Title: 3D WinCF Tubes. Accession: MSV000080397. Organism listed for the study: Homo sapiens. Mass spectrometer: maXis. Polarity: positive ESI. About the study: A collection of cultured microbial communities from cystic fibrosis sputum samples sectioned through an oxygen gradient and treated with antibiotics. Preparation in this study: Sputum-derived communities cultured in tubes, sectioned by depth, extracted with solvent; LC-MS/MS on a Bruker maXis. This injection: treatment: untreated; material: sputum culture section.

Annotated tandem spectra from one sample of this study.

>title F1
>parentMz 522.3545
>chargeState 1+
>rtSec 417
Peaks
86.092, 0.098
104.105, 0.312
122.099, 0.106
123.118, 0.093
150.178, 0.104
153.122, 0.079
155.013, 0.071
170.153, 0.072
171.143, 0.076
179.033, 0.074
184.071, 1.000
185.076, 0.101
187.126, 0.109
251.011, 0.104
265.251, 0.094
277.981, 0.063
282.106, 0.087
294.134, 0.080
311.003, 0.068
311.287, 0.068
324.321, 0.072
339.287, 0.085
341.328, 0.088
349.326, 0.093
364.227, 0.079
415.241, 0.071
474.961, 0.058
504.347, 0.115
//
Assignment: The ion is C26H53NO7P+.
Peak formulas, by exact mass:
- 504.347 C26H51NO6P+
- 339.287 C21H39O3+
- 265.251 C18H33O+
- 179.033 C9H7O4+
- 170.153 C10H20NO+

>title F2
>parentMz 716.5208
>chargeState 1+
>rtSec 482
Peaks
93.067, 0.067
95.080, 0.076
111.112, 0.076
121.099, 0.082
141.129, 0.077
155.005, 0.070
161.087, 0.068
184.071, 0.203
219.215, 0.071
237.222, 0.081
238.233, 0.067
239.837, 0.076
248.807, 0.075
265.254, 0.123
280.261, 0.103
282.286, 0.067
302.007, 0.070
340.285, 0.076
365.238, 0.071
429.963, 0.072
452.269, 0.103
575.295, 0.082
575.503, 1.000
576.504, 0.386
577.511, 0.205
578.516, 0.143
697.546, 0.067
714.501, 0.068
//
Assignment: The ion is C39H75NO8P+. Class: Glycerophospholipids.
Peak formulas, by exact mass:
- 575.503 C37H67O4+
- 340.285 C20H38NO3+
- 280.261 C18H34NO+
- 265.254 C18H33O+
- 237.222 C16H29O+

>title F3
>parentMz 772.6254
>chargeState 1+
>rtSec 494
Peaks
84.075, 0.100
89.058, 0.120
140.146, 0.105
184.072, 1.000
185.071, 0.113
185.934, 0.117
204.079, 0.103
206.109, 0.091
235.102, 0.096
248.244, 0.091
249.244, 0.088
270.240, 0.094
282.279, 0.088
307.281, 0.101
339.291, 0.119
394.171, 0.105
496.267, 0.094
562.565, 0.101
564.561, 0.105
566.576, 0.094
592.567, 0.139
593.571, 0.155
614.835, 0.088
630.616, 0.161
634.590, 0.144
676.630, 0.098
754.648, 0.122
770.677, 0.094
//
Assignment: ether phosphatidylcholine; PC O-36:2; C44H86NO7P; [M+H]+. Sum composition; the individual chains are not resolved.
Peak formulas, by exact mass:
- 634.590 C37H81NO4P+
- 630.616 C42H80NO2+
- 592.567 C38H74NO3+
- 282.279 C18H36NO+
- 270.240 C16H32NO2+

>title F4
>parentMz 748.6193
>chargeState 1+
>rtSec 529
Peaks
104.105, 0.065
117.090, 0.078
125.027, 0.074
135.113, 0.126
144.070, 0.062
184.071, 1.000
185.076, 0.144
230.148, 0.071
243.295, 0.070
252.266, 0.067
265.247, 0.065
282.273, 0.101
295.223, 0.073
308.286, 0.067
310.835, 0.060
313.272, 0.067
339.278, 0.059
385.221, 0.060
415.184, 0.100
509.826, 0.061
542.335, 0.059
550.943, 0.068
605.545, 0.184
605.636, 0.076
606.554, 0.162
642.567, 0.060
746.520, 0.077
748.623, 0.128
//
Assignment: ether phosphatidylcholine; PC O-34:0; C42H86NO7P; [M+H]+. Sum composition; the individual chains are not resolved.
Peak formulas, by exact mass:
- 606.554 C35H77NO4P+
- 313.272 C19H37O3+
- 252.266 C17H34N+
- 117.090 C6H13O2+

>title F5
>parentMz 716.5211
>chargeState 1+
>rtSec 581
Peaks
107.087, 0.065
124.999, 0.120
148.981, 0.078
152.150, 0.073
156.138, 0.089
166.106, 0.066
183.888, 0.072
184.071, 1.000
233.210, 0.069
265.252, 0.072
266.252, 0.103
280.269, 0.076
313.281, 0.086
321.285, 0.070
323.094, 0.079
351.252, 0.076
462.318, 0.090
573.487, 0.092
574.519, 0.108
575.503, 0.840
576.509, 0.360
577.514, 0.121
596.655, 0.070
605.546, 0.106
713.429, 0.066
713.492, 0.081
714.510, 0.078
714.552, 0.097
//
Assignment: The ion is C39H75NO8P+.
Peak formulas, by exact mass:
- 575.503 C37H67O4+
- 574.519 C37H68NO3+
- 573.487 C37H65O4+
- 351.252 C21H35O4+
- 265.252 C18H33O+
- 233.210 C13H29O3+
- 166.106 C6H16NO4+
- 156.138 C9H18NO+
- 124.999 C2H6O4P+

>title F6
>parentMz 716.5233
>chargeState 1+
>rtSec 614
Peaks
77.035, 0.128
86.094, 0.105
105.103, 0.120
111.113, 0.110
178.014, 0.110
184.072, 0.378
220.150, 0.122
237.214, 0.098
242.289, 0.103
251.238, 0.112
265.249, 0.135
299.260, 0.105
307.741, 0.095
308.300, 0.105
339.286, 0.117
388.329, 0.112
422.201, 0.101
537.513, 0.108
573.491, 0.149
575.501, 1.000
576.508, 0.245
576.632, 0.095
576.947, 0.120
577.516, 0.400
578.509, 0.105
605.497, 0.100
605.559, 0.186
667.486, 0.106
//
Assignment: The ion is C39H75NO8P+.
Peak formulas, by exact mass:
- 578.509 C36H68NO4+
- 577.516 C37H69O4+
- 575.501 C37H67O4+
- 573.491 C37H65O4+
- 339.286 C21H39O3+
- 251.238 C17H31O+

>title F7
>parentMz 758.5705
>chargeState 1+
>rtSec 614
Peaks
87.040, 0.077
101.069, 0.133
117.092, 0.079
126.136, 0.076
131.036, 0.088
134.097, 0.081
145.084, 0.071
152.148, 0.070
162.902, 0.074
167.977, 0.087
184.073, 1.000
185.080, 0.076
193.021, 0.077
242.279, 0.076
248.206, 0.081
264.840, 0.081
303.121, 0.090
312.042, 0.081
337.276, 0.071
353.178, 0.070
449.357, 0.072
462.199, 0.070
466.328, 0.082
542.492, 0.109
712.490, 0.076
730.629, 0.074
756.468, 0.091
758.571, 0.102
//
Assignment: PC 34:2, C42H80NO8P, [M+H]+; phosphatidylcholine by its class-specific fragments.
Peak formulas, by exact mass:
- 758.571 C42H81NO8P+ precursor
- 542.492 C36H64NO2+
- 466.328 C23H49NO6P+
- 449.357 C28H49O4+
- 185.080 C9H13O4+
- 134.097 C9H12N+

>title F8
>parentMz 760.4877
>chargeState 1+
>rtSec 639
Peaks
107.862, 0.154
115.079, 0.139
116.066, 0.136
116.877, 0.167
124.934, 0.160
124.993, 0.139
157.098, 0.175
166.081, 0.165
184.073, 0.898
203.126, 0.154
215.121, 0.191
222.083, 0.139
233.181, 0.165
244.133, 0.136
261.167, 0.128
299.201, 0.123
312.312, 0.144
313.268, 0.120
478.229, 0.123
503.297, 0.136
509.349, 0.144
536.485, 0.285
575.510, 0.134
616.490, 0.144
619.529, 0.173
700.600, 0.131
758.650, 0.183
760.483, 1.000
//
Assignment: Precursor ion composition C43H71NO8P+; no structure assigned.
Peak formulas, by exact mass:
- 760.483 C43H71NO8P+ precursor
- 616.490 C38H66NO5+
- 536.485 C37H62NO+
- 299.201 C20H27O2+
- 261.167 C13H25O5+
- 244.133 C15H18NO2+
- 203.126 C10H19O4+
